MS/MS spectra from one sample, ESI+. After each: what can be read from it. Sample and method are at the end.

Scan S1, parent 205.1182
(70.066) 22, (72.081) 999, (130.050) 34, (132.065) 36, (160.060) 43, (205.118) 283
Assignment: Likely formula C8H16N2O4 ([M+H]+, ion C8H17N2O4+). Likely class: Carboxylic acids and derivatives. Observed at 0.9 min.
Peak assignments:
72.081 C4H10N+
160.060 C6H10NO4+
205.118 C8H17N2O4+ (precursor)
Structure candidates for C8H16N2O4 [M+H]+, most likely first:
2-[carboxymethyl-[2-(dimethylamino)ethyl]amino]acetic acid, CN(C)CCN(CC(=O)O)CC(=O)O (0.19)
none of these (0.81)

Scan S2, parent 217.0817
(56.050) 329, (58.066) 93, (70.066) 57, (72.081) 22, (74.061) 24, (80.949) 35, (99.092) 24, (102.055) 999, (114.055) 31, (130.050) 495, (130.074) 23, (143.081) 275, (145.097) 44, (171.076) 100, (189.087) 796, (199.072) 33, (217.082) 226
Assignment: Composition C8H13N2O5+; not identified further. Likely class: Carboxylic acids and derivatives. Observed at 1.2 min.
Peak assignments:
56.050 C3H6N+
58.066 C3H8N+
70.066 C4H8N+
102.055 C4H8NO2+
130.050 C5H8NO3+
143.081 C6H11N2O2+
145.097 C6H13N2O2+
171.076 C7H11N2O3+
189.087 C7H13N2O4+
217.082 C8H13N2O5+ (precursor)

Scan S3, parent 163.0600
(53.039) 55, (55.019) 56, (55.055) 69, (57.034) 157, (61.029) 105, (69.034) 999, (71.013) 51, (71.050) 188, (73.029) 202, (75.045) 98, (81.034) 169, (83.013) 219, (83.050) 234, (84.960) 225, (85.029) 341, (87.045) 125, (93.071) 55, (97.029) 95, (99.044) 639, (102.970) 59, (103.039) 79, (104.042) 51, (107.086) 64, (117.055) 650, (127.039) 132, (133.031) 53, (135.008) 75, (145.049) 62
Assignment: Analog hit: Mannitol | OCC(O)C(O)C(O)C(O)CO | [M+H-H2O]+ | delta -2.0157 | -H2. (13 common, 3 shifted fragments) That gives C6H11O5+. Treat the relationship as a lead only. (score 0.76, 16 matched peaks). Observed at 1.2 min.
Peak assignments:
55.019 C3H3O+
57.034 C3H5O+
61.029 C2H5O2+
69.034 C4H5O+
71.013 C3H3O2+
71.050 C4H7O+
73.029 C3H5O2+
75.045 C3H7O2+
81.034 C5H5O+
83.013 C4H3O2+
83.050 C5H7O+
85.029 C4H5O2+
87.045 C4H7O2+
97.029 C5H5O2+
99.044 C5H7O2+
103.039 C4H7O3+
117.055 C5H9O3+
127.039 C6H7O3+
145.049 C6H9O4+

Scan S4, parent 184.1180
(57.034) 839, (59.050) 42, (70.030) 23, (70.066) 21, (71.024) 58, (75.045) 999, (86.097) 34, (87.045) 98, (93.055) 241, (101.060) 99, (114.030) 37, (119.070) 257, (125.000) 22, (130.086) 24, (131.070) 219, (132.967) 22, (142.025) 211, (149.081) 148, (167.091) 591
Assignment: Likely formula C6H14O5 ([M+NH4]+, ion C6H18NO5+). Likely class: Glycerolipids. Observed at 1.3 min.
Peak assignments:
57.034 C3H5O+
59.050 C3H7O+
75.045 C3H7O2+
87.045 C4H7O2+
93.055 C3H9O3+
101.060 C5H9O2+
119.070 C5H11O3+
131.070 C6H11O3+
149.081 C6H13O4+
167.091 C6H15O5+
Structure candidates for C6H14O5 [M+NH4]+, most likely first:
Diglycerol, OCC(O)COCC(O)CO (0.48)
none of these (0.52)

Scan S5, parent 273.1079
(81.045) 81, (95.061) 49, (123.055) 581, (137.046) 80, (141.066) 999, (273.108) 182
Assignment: Likely formula C11H16N2O6 ([M+H]+, ion C11H17N2O6+). Observed at 1.3 min.
Peak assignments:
81.045 C4H5N2+
95.061 C5H7N2+
123.055 C6H7N2O+
137.046 C4H9O5+
141.066 C6H9N2O2+
273.108 C11H17N2O6+ (precursor)
Structure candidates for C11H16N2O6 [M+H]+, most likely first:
O=C(O)CCc1cn(C2OC(CO)C(O)C2O)cn1 (in silico) (0.18)
none of these (0.82)

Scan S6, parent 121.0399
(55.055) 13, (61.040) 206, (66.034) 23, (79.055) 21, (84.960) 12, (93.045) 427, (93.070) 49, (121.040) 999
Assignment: Composition C6H5N2O+; not identified further. Observed at 1.3 min.
Peak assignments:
66.034 C4H4N+
93.045 C5H5N2+
121.040 C6H5N2O+ (precursor)
Structure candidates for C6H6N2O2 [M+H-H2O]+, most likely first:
Urocanic acid, O=C(O)C=Cc1cnc[nH]1 (0.30)
none of these (0.70)

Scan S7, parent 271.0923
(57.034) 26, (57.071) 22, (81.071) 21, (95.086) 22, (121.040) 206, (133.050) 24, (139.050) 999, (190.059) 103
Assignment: Likely formula C11H14N2O6 ([M+H]+, ion C11H15N2O6+). Likely class: Organooxygen compounds. Observed at 1.3 min.
Peak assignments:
121.040 C6H5N2O+
139.050 C6H7N2O2+
Structure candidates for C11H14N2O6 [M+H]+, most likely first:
Clitidine, N=c1ccn(C2OC(CO)C(O)C2O)cc1C(=O)O (0.18)
O=C(O)C=Cc1cn(C2OC(CO)C(O)C2O)cn1 (in silico) (0.17)
none of these (0.65)

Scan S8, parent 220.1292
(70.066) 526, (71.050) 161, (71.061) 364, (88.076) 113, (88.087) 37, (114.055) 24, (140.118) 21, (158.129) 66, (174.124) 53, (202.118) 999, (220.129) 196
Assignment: Likely formula C8H17N3O4 ([M+H]+, ion C8H18N3O4+). Likely class: Carboxylic acids and derivatives. Observed at 1.4 min.
Peak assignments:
70.066 C4H8N+
71.050 C4H7O+
71.061 C3H7N2+
88.076 C4H10NO+
158.129 C7H16N3O+
174.124 C7H16N3O2+
202.118 C8H16N3O3+
220.129 C8H18N3O4+ (precursor)

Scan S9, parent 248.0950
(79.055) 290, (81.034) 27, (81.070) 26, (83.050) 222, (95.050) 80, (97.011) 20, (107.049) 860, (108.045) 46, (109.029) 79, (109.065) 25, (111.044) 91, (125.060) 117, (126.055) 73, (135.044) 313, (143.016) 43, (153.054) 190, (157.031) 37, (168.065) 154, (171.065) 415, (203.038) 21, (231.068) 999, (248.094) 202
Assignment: Composition C10H18NO4S+; not identified further. Observed at 4.8 min.
Peak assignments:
79.055 C6H7+
83.050 C5H7O+
95.050 C6H7O+
107.049 C7H7O+
109.029 C6H5O2+
111.044 C6H7O2+
125.060 C7H9O2+
135.044 C8H7O2+
143.016 C6H7O2S+
153.054 C8H9O3+
168.065 C8H10NO3+
171.065 C8H11O4+
231.068 C10H15O4S+
248.094 C10H18NO4S+ (precursor)

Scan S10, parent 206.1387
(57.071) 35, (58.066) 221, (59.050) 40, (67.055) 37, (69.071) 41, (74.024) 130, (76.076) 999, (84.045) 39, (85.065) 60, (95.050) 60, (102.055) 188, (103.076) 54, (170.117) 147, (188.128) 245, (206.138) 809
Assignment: Putatively Dexpanthenol (C9H19NO4, [M+H]+): C(=O)(NCCCO)C(O)C(C)(C)CO. Class: Fatty Acyls. Observed at 4.8 min.
Peak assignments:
57.071 C4H9+
58.066 C3H8N+
59.050 C3H7O+
67.055 C5H7+
69.071 C5H9+
74.024 C2H4NO2+
76.076 C3H10NO+
84.045 C4H6NO+
85.065 C5H9O+
95.050 C6H7O+
102.055 C4H8NO2+ (piece *C(=O)NCCCO)
103.076 C5H11O2+ (piece *C(O)C(C)(C)CO)
170.117 C9H16NO2+
188.128 C9H18NO3+
206.138 C9H20NO4+ (precursor)

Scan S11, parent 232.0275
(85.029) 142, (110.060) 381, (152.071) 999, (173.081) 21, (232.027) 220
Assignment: Composition C8H10NO5S+; not identified further. Likely class: Organic sulfuric acids and derivatives. Observed at 4.9 min.
Peak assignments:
85.029 C4H5O2+
110.060 C6H8NO+
152.071 C8H10NO2+
232.027 C8H10NO5S+ (precursor)

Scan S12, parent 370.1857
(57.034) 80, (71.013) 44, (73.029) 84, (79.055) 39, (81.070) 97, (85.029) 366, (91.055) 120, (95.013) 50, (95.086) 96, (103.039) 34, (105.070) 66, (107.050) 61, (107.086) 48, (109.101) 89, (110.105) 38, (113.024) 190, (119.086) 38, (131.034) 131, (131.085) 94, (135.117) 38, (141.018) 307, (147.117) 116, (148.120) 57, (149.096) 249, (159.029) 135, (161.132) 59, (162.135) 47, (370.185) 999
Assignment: Likely formula C18H24O7 ([M+NH4]+, ion C18H28NO7+). Observed at 5.0 min.
Peak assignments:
57.034 C3H5O+
71.013 C3H3O2+
73.029 C3H5O2+
79.055 C6H7+
81.070 C6H9+
85.029 C4H5O2+
91.055 C7H7+
95.013 C5H3O2+
95.086 C7H11+
103.039 C4H7O3+
105.070 C8H9+
107.050 C7H7O+
107.086 C8H11+
109.101 C8H13+
113.024 C5H5O3+
119.086 C9H11+
131.034 C5H7O4+
131.085 C10H11+
135.117 C10H15+
141.018 C6H5O4+
147.117 C11H15+
149.096 C10H13O+
159.029 C6H7O5+
161.132 C12H17+
370.185 C18H28NO7+ (precursor)

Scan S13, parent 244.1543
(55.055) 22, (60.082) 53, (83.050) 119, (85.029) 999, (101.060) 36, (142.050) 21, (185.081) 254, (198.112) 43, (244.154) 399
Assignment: Composition C12H22NO4+; not identified further. Likely class: Fatty Acyls. Observed at 5.0 min.
Peak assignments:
60.082 C3H10N+
83.050 C5H7O+
85.029 C4H5O2+
185.081 C9H13O4+
198.112 C10H16NO3+
244.154 C12H22NO4+ (precursor)

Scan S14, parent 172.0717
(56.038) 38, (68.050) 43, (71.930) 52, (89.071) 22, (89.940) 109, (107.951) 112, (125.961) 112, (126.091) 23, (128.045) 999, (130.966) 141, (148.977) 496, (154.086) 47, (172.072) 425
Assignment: Metronidazole, Cc1ncc([N+](=O)[O-])n1CCO; C6H9N3O3, [M+H]+. No standard was run. Likely class: Azoles. Observed at 5.0 min.
Peak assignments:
68.050 C4H6N+
128.045 C4H6N3O2+
172.072 C6H10N3O3+ (precursor)
Structure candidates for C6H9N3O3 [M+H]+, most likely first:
Metronidazole, Cc1ncc([N+](=O)[O-])n1CCO (0.98)
none of these (0.02)

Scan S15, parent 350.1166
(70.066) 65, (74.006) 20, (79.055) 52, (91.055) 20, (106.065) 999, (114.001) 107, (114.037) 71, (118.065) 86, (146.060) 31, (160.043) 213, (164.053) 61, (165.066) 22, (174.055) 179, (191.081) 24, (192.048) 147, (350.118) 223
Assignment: [M+H]+, C16H19N3O4S, CC1(C)SC2C(N=C(O)C(N)c3ccccc3)C(=O)N2C1C(=O)O, Ampicillin [level 2]. Compound class: Lactams. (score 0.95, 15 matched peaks). Observed at 5.1 min.
Peak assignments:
70.066 C4H8N+
79.055 C6H7+ (piece *c1ccccc1)
91.055 C7H7+ benzyl/tropylium
106.065 C7H8N+ (piece *C(N)c1ccccc1)
114.001 C4H4NOS+
114.037 C5H8NS+
118.065 C8H8N+
146.060 C9H8NO+
160.043 C6H10NO2S+
164.053 C9H10NS+
165.066 C8H9N2O2+
174.055 C10H8NO2+
192.048 C10H10NOS+
350.118 C16H20N3O4S+ (precursor)

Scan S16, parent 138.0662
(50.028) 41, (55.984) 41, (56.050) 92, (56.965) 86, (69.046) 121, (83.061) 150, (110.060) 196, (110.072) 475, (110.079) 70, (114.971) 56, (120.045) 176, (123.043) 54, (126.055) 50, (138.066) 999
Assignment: Composition C6H8N3O+; not identified further. Observed at 5.1 min.
Peak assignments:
56.050 C3H6N+
69.046 C3H5N2+
83.061 C4H7N2+
110.072 C5H8N3+
123.043 C5H5N3O+•
138.066 C6H8N3O+ (precursor)

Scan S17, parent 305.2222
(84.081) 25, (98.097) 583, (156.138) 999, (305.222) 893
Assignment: Likely formula C18H28N2O2 ([M+H]+, ion C18H29N2O2+). Observed at 5.2 min.
Peak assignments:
98.097 C6H12N+
156.138 C9H18NO+
305.222 C18H29N2O2+ (precursor)

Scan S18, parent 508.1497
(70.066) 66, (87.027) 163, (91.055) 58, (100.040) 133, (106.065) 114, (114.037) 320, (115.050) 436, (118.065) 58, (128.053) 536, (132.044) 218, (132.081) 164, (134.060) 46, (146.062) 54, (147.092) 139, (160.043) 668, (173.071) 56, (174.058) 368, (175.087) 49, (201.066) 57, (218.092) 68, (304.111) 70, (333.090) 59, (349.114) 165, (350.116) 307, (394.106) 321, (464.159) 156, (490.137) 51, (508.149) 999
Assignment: Likely formula C21H25N5O8S ([M+H]+, ion C21H26N5O8S+). Likely class: Carboxylic acids and derivatives. Observed at 5.3 min.
Peak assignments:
70.066 C4H8N+
87.027 C4H7S+
91.055 C7H7+
100.040 C4H6NO2+
106.065 C7H8N+
114.037 C5H8NS+
115.050 C4H7N2O2+
118.065 C8H8N+
128.053 C6H10NS+
132.044 C8H6NO+
132.081 C9H10N+
134.060 C8H8NO+
147.092 C9H11N2+
160.043 C6H10NO2S+
173.071 C10H9N2O+
174.058 C7H12NO2S+
175.087 C10H11N2O+
218.092 C11H12N3O2+
349.114 C19H17N4OS+
350.116 C13H22N2O7S+•
508.149 C21H26N5O8S+ (precursor)
Structure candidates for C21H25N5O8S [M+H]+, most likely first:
CC1(C)SC(C(NC(=O)C(NC(=O)N2CCNC(=O)C2=O)c2ccccc2)C(=O)O)NC1C(=O)O (in silico) (0.21)
none of these (0.79)

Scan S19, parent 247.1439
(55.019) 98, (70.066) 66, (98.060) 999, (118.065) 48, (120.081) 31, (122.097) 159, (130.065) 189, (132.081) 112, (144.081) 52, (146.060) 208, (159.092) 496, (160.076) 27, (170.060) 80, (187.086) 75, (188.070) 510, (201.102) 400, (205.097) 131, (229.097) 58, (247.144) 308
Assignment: Composition C14H19N2O2+; not identified further. Likely class: Carboxylic acids and derivatives. Observed at 5.6 min.
Peak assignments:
55.019 C3H3O+
70.066 C4H8N+
98.060 C5H8NO+
118.065 C8H8N+
122.097 C8H12N+
130.065 C9H8N+
132.081 C9H10N+
144.081 C10H10N+
146.060 C9H8NO+
159.092 C10H11N2+
170.060 C11H8NO+
187.086 C11H11N2O+
188.070 C11H10NO2+
201.102 C12H13N2O+
205.097 C11H13N2O2+
247.144 C14H19N2O2+ (precursor)

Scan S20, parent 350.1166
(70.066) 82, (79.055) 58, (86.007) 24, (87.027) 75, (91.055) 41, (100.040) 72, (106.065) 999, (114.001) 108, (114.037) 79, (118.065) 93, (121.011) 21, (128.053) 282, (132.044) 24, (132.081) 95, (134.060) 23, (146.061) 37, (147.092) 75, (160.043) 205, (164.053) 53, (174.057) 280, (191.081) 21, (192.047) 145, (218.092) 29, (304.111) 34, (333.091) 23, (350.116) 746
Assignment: [M+H]+ of C16H19N3O4S. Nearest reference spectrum Ampicillin, CC1(C)SC2C(N=C(O)C(N)c3ccccc3)C(=O)N2C1C(=O)O; the fit is partial, so an isomer is as likely. Class: Organoheterocyclic compounds > Lactams. Observed at 5.6 min.
Peak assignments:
70.066 C4H8N+
79.055 C6H7+
86.007 C3H4NS+
87.027 C4H7S+
91.055 C7H7+
106.065 C7H8N+
114.001 C4H4NOS+
114.037 C5H8NS+
118.065 C8H8N+
121.011 C7H5S+
146.061 C9H8NO+
160.043 C6H10NO2S+
164.053 C9H10NS+
192.047 C10H10NOS+
333.091 C16H17N2O4S+
350.116 C16H20N3O4S+ (precursor)

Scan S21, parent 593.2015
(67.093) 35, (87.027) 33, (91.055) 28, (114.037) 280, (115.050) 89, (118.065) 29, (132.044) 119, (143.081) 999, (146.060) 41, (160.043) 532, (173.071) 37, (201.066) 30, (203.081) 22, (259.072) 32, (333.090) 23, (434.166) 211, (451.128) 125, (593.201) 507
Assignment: Likely formula C25H32N6O9S ([M+H]+, ion C25H33N6O9S+). Likely class: Carboxylic acids and derivatives. Observed at 5.7 min.
Peak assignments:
114.037 C5H8NS+
115.050 C4H7N2O2+
132.044 C8H6NO+
143.081 C6H11N2O2+
146.060 C9H8NO+
160.043 C6H10NO2S+
434.166 C23H24N5O2S+
593.201 C25H33N6O9S+ (precursor)
Structure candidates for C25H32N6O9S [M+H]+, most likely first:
CCN1CCN(C(=O)NC(C(=O)NC(C(=O)NCC(=O)O)C2NC(C(=O)O)C(C)(C)S2)c2ccccc2)C(=O)C1=O (in silico) (0.21)
none of these (0.79)

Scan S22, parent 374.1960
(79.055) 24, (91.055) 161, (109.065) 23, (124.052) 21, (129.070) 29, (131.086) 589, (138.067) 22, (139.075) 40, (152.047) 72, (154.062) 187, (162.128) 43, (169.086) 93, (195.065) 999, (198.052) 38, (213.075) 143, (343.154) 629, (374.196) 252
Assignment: Composition C21H28NO5+; not identified further. Likely class: Benzene and substituted derivatives. Observed at 5.7 min.
Peak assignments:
91.055 C7H7+
131.086 C10H11+
139.075 C8H11O2+
154.062 C8H10O3+•
162.128 C11H16N+
169.086 C9H13O3+
195.065 C10H11O4+
213.075 C10H13O5+
374.196 C21H28NO5+ (precursor)

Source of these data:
Organism or sample type: Homo sapiens
Study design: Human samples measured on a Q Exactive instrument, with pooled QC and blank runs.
Method: Q Exactive
Study: data grenoble-08-06-2020-blabla
Tags: chu
